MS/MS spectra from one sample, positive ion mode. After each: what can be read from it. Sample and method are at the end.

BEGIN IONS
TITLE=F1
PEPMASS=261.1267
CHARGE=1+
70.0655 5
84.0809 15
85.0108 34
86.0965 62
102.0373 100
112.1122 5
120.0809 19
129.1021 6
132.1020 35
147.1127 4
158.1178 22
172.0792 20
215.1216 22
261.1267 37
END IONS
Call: Likely formula C11H20N2O3S ([M+H]+, ion C11H21N2O3S+). Class: Carboxylic acids and derivatives. RT 143 s.
Assigned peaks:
  70.0655: C4H8N+
  84.0809: C5H10N+
  85.0108: C4H5S+
  86.0965: C5H12N+
  102.0373: C4H8NS+
  112.1122: C7H14N+
  120.0809: C8H10N+
  132.1020: C6H14NO2+
  147.1127: C6H15N2O2+
  158.1178: C8H16NO2+
  172.0792: C8H14NOS+
  215.1216: C10H19N2OS+
  261.1267: precursor

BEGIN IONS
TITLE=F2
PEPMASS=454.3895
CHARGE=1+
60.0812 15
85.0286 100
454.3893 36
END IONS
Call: [M+H]+ of CAR 20:1, C27H51NO4 (rule-based lipid annotation). RT 435 s.
Assigned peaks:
  60.0812: C3H10N+
  85.0286: C4H5O2+
  454.3893: precursor

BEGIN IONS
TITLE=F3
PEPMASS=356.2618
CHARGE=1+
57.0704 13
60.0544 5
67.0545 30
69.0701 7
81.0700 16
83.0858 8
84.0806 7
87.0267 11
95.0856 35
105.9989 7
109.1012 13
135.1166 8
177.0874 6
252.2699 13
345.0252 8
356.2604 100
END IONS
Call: Likely formula C20H37NO2S ([M+H]+, ion C20H38NO2S+). RT 420 s.
Assigned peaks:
  57.0704: C4H9+
  67.0545: C5H7+
  69.0701: C5H9+
  81.0700: C6H9+
  83.0858: C6H11+
  84.0806: C5H10N+
  87.0267: C4H7S+
  95.0856: C7H11+
  109.1012: C8H13+
  135.1166: C10H15+
  252.2699: C17H34N+
  356.2604: precursor
Structure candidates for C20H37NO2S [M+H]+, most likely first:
  CCCCCC=CCC=CCCCCCCCNC(CS)C(=O)O (in silico): 19%
  other: 81%

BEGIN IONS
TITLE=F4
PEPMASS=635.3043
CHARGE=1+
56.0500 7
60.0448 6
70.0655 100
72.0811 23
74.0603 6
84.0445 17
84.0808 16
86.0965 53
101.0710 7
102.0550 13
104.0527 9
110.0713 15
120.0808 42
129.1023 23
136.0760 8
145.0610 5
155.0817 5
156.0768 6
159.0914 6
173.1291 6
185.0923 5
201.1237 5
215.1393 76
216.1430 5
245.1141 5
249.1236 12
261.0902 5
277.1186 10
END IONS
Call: The ion is C29H43N6O10+. RT 151 s.
Assigned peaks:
  56.0500: C3H6N+
  60.0448: C2H6NO+
  70.0655: C4H8N+
  72.0811: C4H10N+
  74.0603: C3H8NO+
  84.0445: C4H6NO+
  84.0808: C5H10N+
  86.0965: C5H12N+
  101.0710: C4H9N2O+
  102.0550: C4H8NO2+
  110.0713: C5H8N3+
  120.0808: C8H10N+
  136.0760: C8H10NO+
  145.0610: C5H9N2O3+
  155.0817: C7H11N2O2+
  156.0768: C6H10N3O2+
  159.0914: C10H11N2+
  173.1291: C8H17N2O2+
  185.0923: C8H13N2O3+
  201.1237: C9H17N2O3+
  215.1393: C10H19N2O3+
  249.1236: C13H17N2O3+
  277.1186: C14H17N2O4+

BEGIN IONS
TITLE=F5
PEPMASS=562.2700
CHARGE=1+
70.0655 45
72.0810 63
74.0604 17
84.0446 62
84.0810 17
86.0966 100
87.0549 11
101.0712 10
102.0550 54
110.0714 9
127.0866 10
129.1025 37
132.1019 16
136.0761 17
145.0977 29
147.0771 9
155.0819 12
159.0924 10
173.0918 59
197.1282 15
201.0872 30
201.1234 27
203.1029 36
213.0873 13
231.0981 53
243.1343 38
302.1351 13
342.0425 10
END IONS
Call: Likely formula C23H39N5O11 ([M+H]+, ion C23H40N5O11+). RT 111 s.
Assigned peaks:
  70.0655: C4H8N+
  72.0810: C4H10N+
  74.0604: C3H8NO+
  84.0446: C4H6NO+
  84.0810: C5H10N+
  86.0966: C5H12N+
  87.0549: C3H7N2O+
  101.0712: C4H9N2O+
  102.0550: C4H8NO2+
  110.0714: C5H8N3+
  127.0866: C6H11N2O+
  132.1019: C6H14NO2+
  136.0761: C8H10NO+
  145.0977: C6H13N2O2+
  147.0771: C5H11N2O3+
  155.0819: C7H11N2O2+
  159.0924: C10H11N2+
  173.0918: C7H13N2O3+
  197.1282: C10H17N2O2+
  201.0872: C8H13N2O4+
  201.1234: C9H17N2O3+
  203.1029: C8H15N2O4+
  213.0873: C9H13N2O4+
  231.0981: C9H15N2O5+
  243.1343: C11H19N2O4+
  302.1351: C12H20N3O6+

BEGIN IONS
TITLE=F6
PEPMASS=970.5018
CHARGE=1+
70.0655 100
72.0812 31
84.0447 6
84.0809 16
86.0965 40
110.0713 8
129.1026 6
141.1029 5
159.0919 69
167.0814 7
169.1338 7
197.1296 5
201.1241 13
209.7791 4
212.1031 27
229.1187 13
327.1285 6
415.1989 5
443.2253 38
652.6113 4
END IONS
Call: Likely formula C45H67N11O13 ([M+H]+, ion C45H68N11O13+). RT 200 s.
Assigned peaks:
  70.0655: C4H8N+
  72.0812: C4H10N+
  84.0447: C4H6NO+
  84.0809: C5H10N+
  86.0965: C5H12N+
  110.0713: C5H8N3+
  141.1029: C7H13N2O+
  159.0919: C10H11N2+
  167.0814: C8H11N2O2+
  169.1338: C9H17N2O+
  197.1296: C10H17N2O2+
  201.1241: C9H17N2O3+
  212.1031: C9H14N3O3+
  229.1187: C10H17N2O4+

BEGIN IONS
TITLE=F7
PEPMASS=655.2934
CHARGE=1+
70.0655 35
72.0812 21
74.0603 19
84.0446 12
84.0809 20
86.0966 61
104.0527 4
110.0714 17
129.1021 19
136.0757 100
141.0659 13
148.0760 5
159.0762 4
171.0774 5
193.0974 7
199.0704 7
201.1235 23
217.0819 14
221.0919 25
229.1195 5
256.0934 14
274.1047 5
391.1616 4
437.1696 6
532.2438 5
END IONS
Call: Likely formula C28H42N6O12 ([M+H]+, ion C28H43N6O12+). RT 127 s.
Assigned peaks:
  70.0655: C4H8N+
  72.0812: C4H10N+
  74.0603: C3H8NO+
  84.0446: C4H6NO+
  84.0809: C5H10N+
  86.0966: C5H12N+
  110.0714: C5H8N3+
  136.0757: C8H10NO+
  141.0659: C6H9N2O2+
  148.0760: C9H10NO+
  159.0762: C6H11N2O3+
  171.0774: C7H11N2O3+
  193.0974: C10H13N2O2+
  201.1235: C9H17N2O3+
  217.0819: C8H13N2O5+
  221.0919: C11H13N2O3+
  256.0934: C10H14N3O5+

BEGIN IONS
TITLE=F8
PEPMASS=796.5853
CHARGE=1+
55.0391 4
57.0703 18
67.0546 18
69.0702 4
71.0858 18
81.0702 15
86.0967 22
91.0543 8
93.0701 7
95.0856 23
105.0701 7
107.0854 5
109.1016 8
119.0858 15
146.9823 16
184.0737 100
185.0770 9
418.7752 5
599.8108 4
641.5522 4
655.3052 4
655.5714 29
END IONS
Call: The ion is C45H83NO8P+. RT 500 s.
Assigned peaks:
  57.0703: C4H9+
  67.0546: C5H7+
  69.0702: C5H9+
  71.0858: C5H11+
  81.0702: C6H9+
  86.0967: C5H12N+
  91.0543: C7H7+
  93.0701: C7H9+
  95.0856: C7H11+
  105.0701: C8H9+
  107.0854: C8H11+
  109.1016: C8H13+
  119.0858: C9H11+
  184.0737: C5H15NO4P+
  641.5522: C42H73O4+

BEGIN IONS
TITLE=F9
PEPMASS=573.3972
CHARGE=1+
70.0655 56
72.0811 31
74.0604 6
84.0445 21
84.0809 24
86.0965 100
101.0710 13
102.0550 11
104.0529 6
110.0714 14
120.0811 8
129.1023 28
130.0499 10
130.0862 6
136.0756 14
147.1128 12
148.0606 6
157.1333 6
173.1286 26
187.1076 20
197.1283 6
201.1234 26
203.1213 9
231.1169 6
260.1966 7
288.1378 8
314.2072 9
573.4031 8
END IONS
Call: Likely formula C27H52N6O7 ([M+H]+, ion C27H53N6O7+). RT 157 s.
Assigned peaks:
  70.0655: C4H8N+
  72.0811: C4H10N+
  74.0604: C3H8NO+
  84.0445: C4H6NO+
  84.0809: C5H10N+
  86.0965: C5H12N+
  101.0710: C4H9N2O+
  102.0550: C4H8NO2+
  110.0714: C5H8N3+
  120.0811: C8H10N+
  130.0499: C5H8NO3+
  130.0862: C6H12NO2+
  136.0756: C8H10NO+
  147.1128: C6H15N2O2+
  148.0606: C5H10NO4+
  157.1333: C8H17N2O+
  173.1286: C8H17N2O2+
  187.1076: C8H15N2O3+
  197.1283: C10H17N2O2+
  201.1234: C9H17N2O3+
  231.1169: C18H15+
  260.1966: C12H26N3O3+
  288.1378: C20H18NO+
  314.2072: C15H28N3O4+
  573.4031: precursor

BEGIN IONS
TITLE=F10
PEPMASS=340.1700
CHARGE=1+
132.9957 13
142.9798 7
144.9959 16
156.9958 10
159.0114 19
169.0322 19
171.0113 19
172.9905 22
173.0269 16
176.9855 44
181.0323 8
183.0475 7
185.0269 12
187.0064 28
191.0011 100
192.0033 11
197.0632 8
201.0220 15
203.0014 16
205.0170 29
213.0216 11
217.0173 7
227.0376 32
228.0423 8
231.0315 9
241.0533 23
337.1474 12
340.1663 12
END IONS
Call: No confident match or formula. RT 473 s.

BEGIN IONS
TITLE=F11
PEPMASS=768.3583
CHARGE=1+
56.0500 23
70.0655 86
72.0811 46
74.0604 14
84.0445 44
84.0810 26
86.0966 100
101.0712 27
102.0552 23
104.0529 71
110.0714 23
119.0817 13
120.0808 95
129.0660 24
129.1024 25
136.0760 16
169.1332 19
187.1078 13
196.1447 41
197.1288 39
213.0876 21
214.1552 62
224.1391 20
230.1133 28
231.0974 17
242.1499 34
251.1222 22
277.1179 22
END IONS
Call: The ion is C34H54N7O11S+. RT 184 s.
Assigned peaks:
  56.0500: C3H6N+
  70.0655: C4H8N+
  72.0811: C4H10N+
  74.0604: C3H8NO+
  84.0445: C4H6NO+
  84.0810: C5H10N+
  86.0966: C5H12N+
  101.0712: C4H9N2O+
  102.0552: C4H8NO2+
  104.0529: C4H10NS+
  110.0714: C5H8N3+
  119.0817: C4H11N2O2+
  120.0808: C8H10N+
  129.0660: C5H9N2O2+
  136.0760: C8H10NO+
  169.1332: C9H17N2O+
  187.1078: C8H15N2O3+
  196.1447: C10H18N3O+
  197.1288: C10H17N2O2+
  214.1552: C10H20N3O2+
  224.1391: C11H18N3O2+
  230.1133: C9H16N3O4+
  231.0974: C9H15N2O5+
  242.1499: C11H20N3O3+
  251.1222: C13H19N2OS+
  277.1179: C14H17N2O4+

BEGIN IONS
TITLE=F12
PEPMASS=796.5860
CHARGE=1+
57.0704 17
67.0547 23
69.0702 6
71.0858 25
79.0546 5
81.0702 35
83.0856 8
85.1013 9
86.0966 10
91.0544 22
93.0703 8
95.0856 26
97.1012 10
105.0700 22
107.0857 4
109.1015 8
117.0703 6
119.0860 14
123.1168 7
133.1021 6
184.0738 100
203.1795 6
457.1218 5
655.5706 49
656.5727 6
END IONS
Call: The ion is C45H83NO8P+. RT 530 s.
Assigned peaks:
  57.0704: C4H9+
  67.0547: C5H7+
  69.0702: C5H9+
  71.0858: C5H11+
  79.0546: C6H7+
  81.0702: C6H9+
  83.0856: C6H11+
  85.1013: C6H13+
  86.0966: C5H12N+
  91.0544: C7H7+
  93.0703: C7H9+
  95.0856: C7H11+
  97.1012: C7H13+
  105.0700: C8H9+
  107.0857: C8H11+
  109.1015: C8H13+
  117.0703: C9H9+
  119.0860: C9H11+
  123.1168: C9H15+
  133.1021: C10H13+
  184.0738: C5H15NO4P+
  203.1795: C15H23+

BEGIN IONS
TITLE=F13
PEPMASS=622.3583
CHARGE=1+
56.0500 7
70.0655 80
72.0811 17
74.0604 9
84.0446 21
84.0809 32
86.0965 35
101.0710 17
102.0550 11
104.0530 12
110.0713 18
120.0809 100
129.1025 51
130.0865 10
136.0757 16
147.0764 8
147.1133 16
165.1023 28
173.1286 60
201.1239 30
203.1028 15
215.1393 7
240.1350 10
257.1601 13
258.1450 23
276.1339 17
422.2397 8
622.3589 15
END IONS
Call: Likely formula C29H47N7O8 ([M+H]+, ion C29H48N7O8+). Class: Polypeptides. RT 130 s.
Assigned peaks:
  56.0500: C3H6N+
  70.0655: C4H8N+
  72.0811: C4H10N+
  74.0604: C3H8NO+
  84.0446: C4H6NO+
  84.0809: C5H10N+
  86.0965: C5H12N+
  101.0710: C4H9N2O+
  102.0550: C4H8NO2+
  110.0713: C5H8N3+
  120.0809: C8H10N+
  130.0865: C6H12NO2+
  136.0757: C8H10NO+
  147.0764: C5H11N2O3+
  147.1133: C6H15N2O2+
  165.1023: C9H13N2O+
  173.1286: C8H17N2O2+
  201.1239: C9H17N2O3+
  203.1028: C8H15N2O4+
  215.1393: C10H19N2O3+
  240.1350: C11H18N3O3+
  258.1450: C11H20N3O4+
  276.1339: C14H18N3O3+
  422.2397: C20H32N5O5+
  622.3589: precursor
Structure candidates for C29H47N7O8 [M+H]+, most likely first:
  CCC(C)C(NC(=O)C(N)CO)C(=O)NC(Cc1ccccc1)C(=O)NC(CCC(N)=O)C(=O)NC(CCCCN)C(=O)O (in silico): 19%
  other: 81%

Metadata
Organism or sample type: Mus musculus
MS platform: Q Exactive
Study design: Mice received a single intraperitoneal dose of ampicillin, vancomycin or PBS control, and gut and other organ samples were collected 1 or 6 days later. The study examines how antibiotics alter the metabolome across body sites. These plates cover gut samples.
Extract: methanol-water (1:1)
Method: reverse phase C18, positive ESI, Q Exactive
Material: duodenum
Project: ABX 3D Mouse Plates 1-16
